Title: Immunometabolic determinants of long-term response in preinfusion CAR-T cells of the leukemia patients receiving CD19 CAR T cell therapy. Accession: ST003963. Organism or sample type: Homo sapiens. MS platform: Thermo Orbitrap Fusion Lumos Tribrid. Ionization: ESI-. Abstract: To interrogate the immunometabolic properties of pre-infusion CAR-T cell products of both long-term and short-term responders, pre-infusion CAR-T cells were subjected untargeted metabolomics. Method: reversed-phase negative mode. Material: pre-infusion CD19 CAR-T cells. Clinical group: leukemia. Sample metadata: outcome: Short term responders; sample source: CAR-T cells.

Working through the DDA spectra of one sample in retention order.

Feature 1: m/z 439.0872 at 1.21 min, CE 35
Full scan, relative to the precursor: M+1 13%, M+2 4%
[96.969, 100] = H2O4P-
[78.959, 18] = O3P-
[439.085, 4] = precursor
-> Likely formula C12H25O15P ([M-H]-, ion C12H24O15P-). Confidence 0.98.
Candidates for C12H25O15P [M-H]-, with the chance of each: O=P(O)(O)OC(O)C(O)C(O)C(O)C(O)COC1OC(CO)C(O)C(O)C1O (in silico) (0.07); O=P(O)(O)OCC(O)C(O)C(O)C(O)C(O)OCC1OC(O)C(O)C(O)C1O (in silico) (0.03); something else (0.90)

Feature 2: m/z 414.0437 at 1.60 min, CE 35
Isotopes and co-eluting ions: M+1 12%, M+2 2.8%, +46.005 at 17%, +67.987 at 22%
[346.055, 100] = C10H13N5O7P- (loss of CHNaO2)
[78.959, 71] = O3P-
[134.047, 33]
[96.969, 25] = H2O4P-
[368.036, 16] = C10H12N5NaO7P- (loss of CH2O2)
[211.000, 8]
[150.980, 4]
[192.990, 3]
[138.980, 2]
-> Composition C11H14N5NaO9P-; not identified further. Class: Purine nucleotides. Another ion of the same compound would help confirm this. Confidence 0.98.

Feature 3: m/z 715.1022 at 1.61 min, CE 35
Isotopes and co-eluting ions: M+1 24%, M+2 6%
[346.058, 100]
[448.006, 45]
[715.105, 22] = precursor
[96.970, 21] = H2O4P-
[134.048, 9]
[211.002, 9]
[312.951, 6]
[150.981, 5]
[429.996, 3]
[346.021, 3]
-> Composition C20H26N10NaO14P2-; not identified further. Another ion of the same compound would help confirm this. Confidence 0.97.

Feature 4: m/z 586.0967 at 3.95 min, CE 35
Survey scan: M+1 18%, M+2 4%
[586.094, 100] = precursor
[78.959, 52] = O3P-
[318.998, 30]
[408.010, 19]
[158.925, 17]
[346.055, 15]
[272.956, 14] = C5H7O9P2-
[96.969, 13] = H2O4P-
[134.047, 10] = C5H4N5-
[328.044, 5]
-> Likely formula C17H27N5O14P2 ([M-H]-, ion C17H26N5O14P2-). Class: Purine nucleotides. Confidence 0.98.
Candidates for C17H27N5O14P2 [M-H]-, with the chance of each: CCOC1OC(COP(=O)(O)OP(=O)(O)OCC2OC(n3cnc4c(N)ncnc43)C(O)C2O)C(O)C1O (0.09); CC1OC(COP(=O)(O)OP(=O)(O)OCC2OC(n3cnc4c(N)ncnc43)C(O)C2O)C(O)C(O)C1O (in silico) (0.07); Nc1ncnc2c1ncn2C1OC(COP(=O)(O)OP(=O)(O)OC2CC(CO)C(O)C(O)C2O)C(O)C1O (0.04); something else (0.80)

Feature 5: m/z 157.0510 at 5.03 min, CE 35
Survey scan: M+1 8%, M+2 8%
[113.060, 100] = C6H9O2- (loss of CO2)
[157.050, 32] = precursor
[89.024, 22] = C3H5O3- (loss of C4H4O)
[139.892, 14]
[129.055, 11] = C6H9O3- (loss of CO)
[125.873, 11]
[92.995, 10]
[116.995, 10]
[115.003, 10] = C4H3O4- (loss of C3H6)
[95.050, 9] = C6H7O- (loss of CH2O3)
-> Likely formula C7H10O4 ([M-H]-, ion C7H9O4-). Confidence 0.89.
